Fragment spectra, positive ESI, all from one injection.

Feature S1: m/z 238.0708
192.065 <999> C10H10NO3+ (CH2O2 lost)
238.069 <276> C11H12NO5+ precursor
164.070 <250> C9H10NO2+ (C2H2O3 lost)
147.044 <58> C9H7O2+ (C2H5NO3 lost)
146.060 <53> C9H8NO+ (C2H4O4 lost)
174.055 <42> C10H8NO2+ (CH2O2 + H2O lost)
210.092 <30>
Identity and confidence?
C11H12NO5+; most likely C11H11NO5 as [M+H]+. No structure assigned. Class: Carboxylic acids and derivatives. tR 676 s.
Ranked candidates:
- O=C(CN1C(=O)CCC1C(=O)O)c1ccco1 as [M+H]+: 0.22
- 2-[[2-(furan-2-yl)-2-oxoethyl]amino]pentanedioic acid, O=C(O)CCC(NCC(=O)c1ccco1)C(=O)O as [M+H-H2O]+: 0.11
- other: 0.67

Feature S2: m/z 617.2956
617.292 <999> C32H42N4NaO7+ precursor
470.227 <325> C23H33N3NaO6+
323.158 <245> C14H24N2NaO5+
224.090 <109> C9H15NNaO4+
105.070 <73> C8H9+
95.086 <72> C7H11+
277.151 <71> C10H21N4O5+
107.086 <71> C8H11+
178.084 <63> C8H13NNaO2+
109.101 <52> C8H13+
133.102 <45> C10H13+
424.221 <41> C22H31N3NaO4+
188.069 <41> C9H11NNaO2+
120.081 <39> C8H10N+
79.055 <37> C6H7+
72.081 <35> C4H10N+
93.071 <35> C7H9+
575.240 <34>
What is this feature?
C32H42N4NaO7+; most likely C32H42N4O7 as [M+Na]+. No structure assigned. Class: Carboxylic acids and derivatives. tR 677 s.

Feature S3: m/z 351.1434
235.060 <999> C12H11O5+
281.065 <323> C13H13O7+ (C5H10 lost)
310.235 <175>
191.034 <169> C10H7O4+
207.065 <151> C11H11O4+
71.086 <73> C5H11+
105.070 <47> C8H9+
333.203 <42>
179.070 <40> C10H11O3+
351.145 <38> C18H23O7+ precursor
93.070 <37>
81.071 <36>
95.086 <33>
107.086 <31>
What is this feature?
C18H23O7+; most likely C18H22O7 as [M+H]+. No structure assigned. Class: Isocoumarins and derivatives. tR 688 s.

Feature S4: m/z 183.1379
109.102 <999> C8H13+ (C3H6O2 lost)
81.070 <613> C6H9+
133.101 <383> C10H13+ (CH6O2 lost)
123.117 <280> C9H15+ (C2H4O2 lost)
107.086 <273> C8H11+ (C3H8O2 lost)
151.112 <231> C10H15O+ (CH4O lost)
105.070 <218> C8H9+ (C3H10O2 lost)
85.065 <170> C5H9O+ (C6H10O lost)
83.050 <148> C5H7O+
91.055 <135> C7H7+ (C4H12O2 lost)
93.070 <104> C7H9+ (C4H10O2 lost)
79.055 <98> C6H7+
109.065 <71> C7H9O+ (C4H10O lost)
105.034 <69>
95.050 <67> C6H7O+ (C5H12O lost)
95.086 <57> C7H11+ (C4H8O2 lost)
71.050 <57> C4H7O+
113.964 <56>
What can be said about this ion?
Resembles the [M+H-H2O]+ spectrum of 3-hydroxy-4-decenoic acid (CCCCCC=CC(O)CC(=O)O, m/z 169.1223); the precursor differs by +CH2. (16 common, 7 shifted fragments) Ion formula C11H19O2+. Likely change: one more CH2 (methylated form or homolog). The scaffold is a hypothesis. tR 691 s.

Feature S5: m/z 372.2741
354.264 <999> C20H36NO4+ (H2O lost)
308.258 <824> C19H34NO2+ (CH2O2 + H2O lost)
100.040 <515> C4H6NO2+
83.086 <202> C6H11+
97.102 <182> C7H13+
326.269 <181> C19H36NO3+ (CH2O2 lost)
226.253 <82> C15H32N+
237.221 <70> C16H29O+
72.045 <65> C3H6NO+
111.117 <65> C8H15+
71.086 <55> C5H11+
336.253 <48> C20H34NO3+ (2 H2O lost)
219.211 <43> C16H27+
254.247 <41> C16H32NO+
81.070 <41> C6H9+
95.086 <35>
85.102 <31>
What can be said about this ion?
C20H38NO5+; most likely C20H37NO5 as [M+H]+. No structure assigned. tR 691 s.
Ranked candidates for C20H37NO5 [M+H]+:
- CCCCCCCCCCCCCCC(NC(=O)CCC(=O)O)C(=O)O (in silico): 0.18
- other: 0.82

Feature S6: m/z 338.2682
105.070 <999> C8H9+
95.086 <729> C7H11+
81.071 <693> C6H9+
321.266 <621>
109.102 <477> C8H13+
83.086 <471> C6H11+
93.070 <443> C7H9+
239.256 <405>
121.101 <403> C9H13+
107.086 <397> C8H11+
97.102 <376> C7H13+
223.130 <360>
79.055 <320> C6H7+
123.117 <274> C9H15+
135.117 <256> C10H15+
97.065 <254> C6H9O+
71.086 <245> C5H11+
99.081 <236> C6H11O+
Best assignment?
Composition C20H36NO3+; not identified further. tR 692 s.

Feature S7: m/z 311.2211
293.211 <999> C18H29O3+ (H2O lost)
95.086 <915> C7H11+
223.130 <894>
81.070 <716> C6H9+
109.102 <675> C8H13+
105.070 <666> C8H9+
311.219 <591> C18H31O4+ precursor
93.070 <553> C7H9+
275.200 <488> C18H27O2+ (2 H2O lost)
83.086 <423> C6H11+
151.112 <411> C10H15O+
107.086 <395> C8H11+
91.055 <345> C7H7+
121.101 <319> C9H13+
133.101 <304> C10H13+
79.055 <303> C6H7+
137.096 <296> C9H13O+
111.081 <260> C7H11O+
Annotation?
Composition C18H31O4+; not identified further. tR 694 s.

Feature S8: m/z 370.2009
121.065 <999> C8H9O+
105.070 <945> C8H9+
86.097 <320>
215.107 <218> C14H15O2+
132.102 <185>
231.102 <140> C14H15O3+
107.049 <77> C7H7O+
81.034 <69> C5H5O+
133.065 <68> C9H9O+
93.070 <48> C7H9+
91.055 <45> C7H7+
95.086 <45> C7H11+
149.060 <42> C9H9O2+
95.050 <42> C6H7O+
144.066 <37>
81.070 <34>
157.065 <31>
197.096 <30>
Annotation?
Composition C22H28NO4+; not identified further. tR 698 s.

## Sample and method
Acquired on: Q Exactive
Run type: medium control
Medium: modified YMS agar
Extract: ethyl acetate
Data set: Streptomyces scabiei 87.22 MYMm/YMSm/OBA positive and negative ionization mode
